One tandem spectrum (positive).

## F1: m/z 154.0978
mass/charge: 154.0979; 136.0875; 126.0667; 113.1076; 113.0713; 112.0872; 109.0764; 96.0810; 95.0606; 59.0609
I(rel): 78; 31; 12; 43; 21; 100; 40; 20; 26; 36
The ion is C7H12N3O+. (p = 1.00). Observed at 7.2 min.
Peaks: m/z 59.0609 C2H7N2+ loss of C5H5NO | m/z 95.0606 C5H7N2+ loss of C2H5NO | m/z 96.0810 C6H10N+ loss of CH2N2O | m/z 109.0764 C6H9N2+ loss of CH3NO | m/z 112.0872 C5H10N3+ loss of C2H2O | m/z 113.0713 C5H9N2O+ loss of C2H3N | m/z 126.0667 C5H8N3O+ loss of C2H4 | m/z 136.0875 C7H10N3+ loss of H2O | m/z 154.0979 precursor

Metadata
Source: Mus musculus
Instrument: Q Exactive
Time: 10 weeks
Material: blood plasma
Project: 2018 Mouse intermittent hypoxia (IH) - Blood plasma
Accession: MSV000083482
